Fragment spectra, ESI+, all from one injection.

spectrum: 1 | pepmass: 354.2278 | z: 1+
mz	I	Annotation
354.228	100.0	precursor
336.217	35.2	C19H30NO4+ (loss of H2O)
114.091	13.2	C6H12NO+
193.086	4.7	C11H13O3+
165.091	4.2	C10H13O2+
126.128	3.8	C8H16N+
149.096	3.3	C10H13O+
175.075	2.3	C11H11O2+
318.206	2.2	C19H28NO3+ (loss of 2 H2O)
125.096	2.0	C8H13O+
Assignment: Ion C19H32NO5+, likely [M+H]+ of C19H31NO5; structure open. (p = 0.96). Observed at 285 s.

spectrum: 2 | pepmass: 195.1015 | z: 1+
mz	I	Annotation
153.091	100.0	C9H13O2+ (loss of C2H2O)
195.101	78.2	precursor
121.101	68.0
122.096	35.0
177.091	29.0	C11H13O2+ (loss of H2O)
149.096	25.8	C10H13O+ (loss of CH2O2)
135.117	25.0
125.096	22.3	C8H13O+ (loss of C3H2O2)
107.085	17.6	C8H11+ (loss of C3H4O3)
93.070	13.2	C7H9+
Assignment: Composition C11H15O3+; not identified further. (p = 1.00). Observed at 291 s.

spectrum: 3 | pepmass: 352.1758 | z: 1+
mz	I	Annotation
352.176	100.0	precursor
136.076	13.1	C8H10NO+
262.144	10.9	C15H20NO3+ (loss of C3H6O3)
138.091	9.3	C8H12NO+
320.150	7.9	C17H22NO5+ (loss of CH4O)
260.128	7.1	C15H18NO3+ (loss of C3H8O3)
334.127	7.1
137.084	6.9	C8H11NO+•
94.065	6.1	C6H8N+
288.125	4.8
Assignment: Composition C18H26NO6+; not identified further. (p = 1.00). Observed at 284 s.

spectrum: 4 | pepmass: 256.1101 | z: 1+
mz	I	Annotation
238.099	100.0	C13H17ClNO+ (loss of H2O)
167.050	10.2	C9H10ClN+•
166.042	8.2	C9H9ClN+ (loss of C4H10O2)
139.031	7.6	C8H8Cl+
131.073	5.3
184.052	4.8	C9H11ClNO+ (loss of C4H8O)
256.109	3.3	precursor
167.027	2.8
220.089	1.5
182.037	1.2
Assignment: [M+H]+ of C13H18ClNO2: Radafaxine, CC1NC(C)(C)COC1(O)c1cccc(Cl)c1, or an isomer much like it. (p = 0.96). Observed at 282 s.
Candidates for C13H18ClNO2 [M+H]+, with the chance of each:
- Radafaxine, CC1NC(C)(C)COC1(O)c1cccc(Cl)c1: 10%
- hydroxybupropion, CC(NC(C)(C)CO)C(=O)c1cccc(Cl)c1: 3%
- something else: 87%

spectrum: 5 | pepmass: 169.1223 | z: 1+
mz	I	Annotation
111.080	100.0	C7H11O+ (loss of C3H6O)
169.122	85.2	precursor
123.117	69.9	C9H15+ (loss of CH2O2)
109.065	50.4	C7H9O+ (loss of C3H8O)
109.101	44.9	C8H13+ (loss of C2H4O2)
81.070	37.1	C6H9+ (loss of C4H8O2)
95.049	28.8	C6H7O+ (loss of C4H10O)
125.096	23.7	C8H13O+ (loss of C2H4O)
151.112	21.3	C10H15O+ (loss of H2O)
123.080	19.4	C8H11O+ (loss of C2H6O)
Assignment: Composition C10H17O2+; not identified further. (p = 1.00). Observed at 292 s.

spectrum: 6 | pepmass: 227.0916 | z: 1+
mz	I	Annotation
109.101	100.0	C8H13+
167.070	78.0	C9H11O3+ (loss of C2H4O2)
151.112	55.6
163.075	54.5	C10H11O2+ (loss of CH2O2 + H2O)
135.080	40.6	C9H11O+ (loss of C2H4O4)
123.080	37.2	C8H11O+
107.086	33.5	C8H11+
127.112	29.2	C8H15O+ (loss of C3O4)
209.153	29.1
167.090	25.8
Assignment: Ion C11H15O5+, likely [M+H]+ of C11H14O5; structure open. (p = 0.87). Observed at 284 s.
Candidates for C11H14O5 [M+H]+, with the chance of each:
- O=C1CC2CCCC3CC4OOC23C(O1)O4: 27%
- 3-(3-methylfuran-2,5-diyl)-dipropionic acid, Cc1cc(CCC(=O)O)oc1CCC(=O)O: 4%
- something else: 69%

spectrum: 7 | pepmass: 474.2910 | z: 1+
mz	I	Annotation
87.044	100.0	C4H7O2+
89.060	17.8	C4H9O2+
133.086	12.1
177.112	3.7
131.070	3.3
457.265	2.8
219.123	2.7
421.147	1.5
430.297	1.5
109.065	1.4
Assignment: Ion C20H44NO11+, likely [M+NH4]+ of C20H40O11; structure open. Class: Organooxygen compounds. (p = 1.00). Observed at 288 s.
Candidates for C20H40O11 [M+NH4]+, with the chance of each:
- CC(=O)OCCOCCOCCOCCOCCOCCOCCOCCOCCO (in silico): 23%
- something else: 77%

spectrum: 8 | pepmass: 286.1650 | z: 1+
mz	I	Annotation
236.128	100.0	C13H18NO3+ (loss of CH6O2)
254.139	76.6	C13H20NO4+ (loss of CH4O)
198.112	36.7	C10H16NO3+ (loss of C4H8O2)
216.123	16.4	C10H18NO4+ (loss of C4H6O)
190.122	12.3	C12H16NO+ (loss of C2H8O4)
152.071	11.7	C8H10NO2+
251.128	6.4	C14H19O4+ (loss of H2O + NH3)
216.139	5.5
147.080	5.2	C10H11O+
86.060	5.0	C4H8NO+
Assignment: Composition C14H24NO5+; not identified further. (p = 1.00). Observed at 291 s.

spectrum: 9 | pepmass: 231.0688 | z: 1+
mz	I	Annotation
214.066	100.0	C10H14O3S+•
231.069	79.1	precursor
216.045	46.8	C9H12O4S+•
168.078	22.0	C9H12O3+•
199.042	22.0	C9H11O3S+ (loss of CH4O)
153.055	9.7	C8H9O3+ (loss of C2H6OS)
201.021	8.9	C8H9O4S+ (loss of C2H6)
214.121	3.4
124.052	2.1
167.107	1.4
Assignment: Ion C10H15O4S+, likely [M+H]+ of C10H14O4S; structure open. (p = 0.99). Observed at 285 s.
Candidates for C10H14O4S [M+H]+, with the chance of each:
- 1,2,3-trimethoxy-5-methylsulfinylbenzene, COc1cc(S(C)=O)cc(OC)c1OC: 14%
- COc1cc(OC)c([S+](C)[O-])cc1OC (in silico): 9%
- COc1cc([S+](C)[O-])c(C)c(O)c1OC (in silico): 3%
- something else: 74%

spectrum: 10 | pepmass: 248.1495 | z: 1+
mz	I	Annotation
199.096	100.0	C10H15O4+ (loss of CH7NO)
141.055	89.3
97.065	37.7	C6H9O+
83.086	36.2	C6H11+
109.065	26.3	C7H9O+
153.091	13.8	C9H13O2+ (loss of C2H9NO3)
125.096	11.1	C8H13O+
171.102	7.1	C9H15O3+ (loss of C2H7NO2)
181.086	6.7	C10H13O3+ (loss of CH9NO2)
107.086	6.4	C8H11+
Assignment: Ion C11H22NO5+, likely [M+NH4]+ of C11H18O5; structure open. (p = 0.99). Observed at 285 s.

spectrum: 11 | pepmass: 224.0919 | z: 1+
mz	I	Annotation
206.081	100.0	C11H12NO3+ (loss of H2O)
174.055	84.9	C10H8NO2+ (loss of CH6O2)
192.065	74.5	C10H10NO3+ (loss of CH4O)
224.092	60.2	precursor
146.060	30.6	C9H8NO+ (loss of C2H6O3)
162.055	17.3	C9H8NO2+ (loss of C2H6O2)
121.028	16.5	C7H5O2+
119.049	15.7	C8H7O+
206.190	10.3
163.075	6.8	C10H11O2+ (loss of CH3NO2)
Assignment: Ion C11H14NO4+, likely [M+H]+ of C11H13NO4; structure open. (p = 0.94). Observed at 294 s.
Candidates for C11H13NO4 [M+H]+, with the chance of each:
- COC(=O)C1=CNC2OCC3(O)C=CC1C23: 23%
- COC(=O)C(CO)N=Cc1ccc(O)cc1: 9%
- COC(=O)C(CO)N=Cc1ccccc1O: 5%
- something else: 63%

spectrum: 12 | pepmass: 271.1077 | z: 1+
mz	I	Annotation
180.081	100.0	C13H10N+ (loss of C2H5NO3)
210.091	68.6	C14H12NO+ (loss of CH3NO2)
254.081	61.1	C15H12NO3+ (loss of NH3)
182.096	19.1	C13H12N+ (loss of C2H3NO3)
253.097	10.3	C15H13N2O2+ (loss of H2O)
208.076	6.8	C14H10NO+ (loss of CH5NO2)
271.108	5.9	precursor
181.088	2.4
236.070	2.0	C15H10NO2+ (loss of H2O + NH3)
Assignment: Neutral formula C15H14N2O3 ([M+H]+); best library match 10,11-Dihydro-10,11-dihydroxycarbamazepine, SMILES NC(=O)N1c2ccccc2C(O)C(O)c2ccccc21. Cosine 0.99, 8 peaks. Observed at 293 s.

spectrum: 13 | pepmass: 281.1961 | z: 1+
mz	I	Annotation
89.060	100.0	C4H9O2+
221.065	48.4
123.080	35.4	C8H11O+
263.128	34.2
133.086	28.1
99.044	22.9	C5H7O2+
217.122	20.5
131.107	19.4	C7H15O2+
87.081	18.6	C5H11O+
245.117	17.2
Assignment: Ion C13H29O6+, likely [M+H]+ of C13H28O6; structure open. (p = 0.98). Observed at 295 s.
Candidates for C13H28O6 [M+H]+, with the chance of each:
- 2-[2-[2-[2-(2-propoxyethoxy)ethoxy]ethoxy]ethoxy]ethanol, CCCOCCOCCOCCOCCOCCO: 21%
- something else: 79%

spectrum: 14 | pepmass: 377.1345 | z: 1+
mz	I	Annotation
345.108	100.0	C17H17N2O6+ (loss of CH4O)
284.092	77.5	C16H14NO4+ (loss of C2H7NO3)
200.143	52.4	C14H18N+
359.152	42.0
285.087	38.4	C15H13N2O4+ (loss of C3H8O3)
327.098	35.9	C17H15N2O5+ (loss of CH6O2)
303.097	29.2	C15H15N2O5+ (loss of C3H6O2)
259.109	21.4
317.146	21.4
169.097	18.7	C8H13N2O2+
Assignment: Ion C18H21N2O7+, likely [M+H]+ of C18H20N2O7; structure open. (p = 0.94). Observed at 297 s.
Candidates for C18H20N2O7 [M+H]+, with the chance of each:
- COC(=O)C1=C(C)NC(C)=C(C(=O)OC)C1c1ccc(OC)c([N+](=O)[O-])c1: 10%
- something else: 90%

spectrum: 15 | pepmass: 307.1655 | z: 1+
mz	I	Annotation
164.071	100.0	C9H10NO2+
138.091	35.1	C8H12NO+
182.081	24.6	C9H12NO3+
152.071	19.3	C8H10NO2+
307.163	17.2	precursor
136.076	14.6	C8H10NO+
289.115	10.6
289.151	8.7
265.021	8.5
247.995	7.9
Assignment: Best ion formula, uncertain: C16H23N2O4+. (p = 0.59). Observed at 296 s.

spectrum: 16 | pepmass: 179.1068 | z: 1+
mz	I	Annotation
179.106	100.0	precursor
133.101	40.6
161.096	21.6	C11H13O+ (loss of H2O)
107.086	21.0	C8H11+ (loss of C3H4O2)
105.070	9.7	C8H9+ (loss of C3H6O2)
93.070	8.4	C7H9+ (loss of C4H6O2)
119.086	6.6	C9H11+ (loss of C2H4O2)
91.054	5.1	C7H7+ (loss of C4H8O2)
123.080	5.1	C8H11O+ (loss of C3H4O)
151.112	4.8	C10H15O+ (loss of CO)
Assignment: Composition C11H15O2+; not identified further. (p = 1.00). Observed at 298 s.

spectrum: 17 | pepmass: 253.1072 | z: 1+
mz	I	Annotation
253.107	100.0	precursor
207.102	79.3	C12H15O3+ (loss of CH2O2)
137.023	16.5	C7H5O3+
117.102	13.9
189.091	12.5	C12H13O2+ (loss of CH2O2 + H2O)
100.076	8.7
235.097	8.0	C13H15O4+ (loss of H2O)
195.101	6.3	C11H15O3+ (loss of C2H2O2)
235.133	5.4
155.034	5.3	C7H7O4+ (loss of C6H10O)
Assignment: Ion C13H17O5+, likely [M+H]+ of C13H16O5; structure open. (p = 0.71). Observed at 290 s.

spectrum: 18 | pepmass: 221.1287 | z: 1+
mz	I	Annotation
161.107	100.0	C10H13N2+ (loss of C2H4O2)
179.118	94.7	C10H15N2O+ (loss of C2H2O)
137.107	58.5	C8H13N2+ (loss of C4H4O2)
120.081	2.6
133.101	1.5
119.086	1.5
137.060	1.4
175.111	1.4
93.070	1.2
221.132	1.2
Assignment: Composition C12H17N2O2+; not identified further. Class: Benzene and substituted derivatives. (p = 1.00). Observed at 286 s.

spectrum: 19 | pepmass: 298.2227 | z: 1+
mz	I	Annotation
89.060	100.0	C4H9O2+
281.196	54.4	C13H29O6+ (loss of NH3)
133.086	49.6
131.107	33.1	C7H15O2+
87.081	22.9	C5H11O+
263.128	12.8
175.133	11.0
177.112	10.7
281.102	8.3
239.149	8.0	C10H23O6+ (loss of C3H9N)
Assignment: Ion C13H32NO6+, likely [M+NH4]+ of C13H28O6; structure open. (p = 0.99). Observed at 296 s.
Candidates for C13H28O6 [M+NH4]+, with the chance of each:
- 2-[2-[2-[2-(2-propoxyethoxy)ethoxy]ethoxy]ethoxy]ethanol, CCCOCCOCCOCCOCCOCCO: 46%
- something else: 54%

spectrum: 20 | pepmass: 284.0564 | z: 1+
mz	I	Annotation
284.056	100.0	precursor
205.071	99.5	C9H10F3NO+•
136.076	41.8	C8H10NO+
114.091	28.4	C6H12NO+
220.058	8.6	C9H9F3NO2+ (loss of CH4OS)
238.123	4.7
249.112	4.3
267.123	3.8
122.060	3.8
96.081	3.8
Assignment: Ion C10H13F3NO3S+, likely [M+H]+ of C10H12F3NO3S; structure open. Class: Pyridines and derivatives. (p = 0.98). Observed at 291 s.
Candidates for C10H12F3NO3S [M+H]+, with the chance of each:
- Cc1c(OCC(F)(F)F)ccnc1CS(C)(=O)=O: 18%
- something else: 82%

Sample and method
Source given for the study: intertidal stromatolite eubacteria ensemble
MS platform: Q Exactive
Material: pool water (dissolved organic matter)
Setting: stromatolite barrage pool
Method: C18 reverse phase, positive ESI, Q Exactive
Extract: methanol (100%)
Site: S10
Study: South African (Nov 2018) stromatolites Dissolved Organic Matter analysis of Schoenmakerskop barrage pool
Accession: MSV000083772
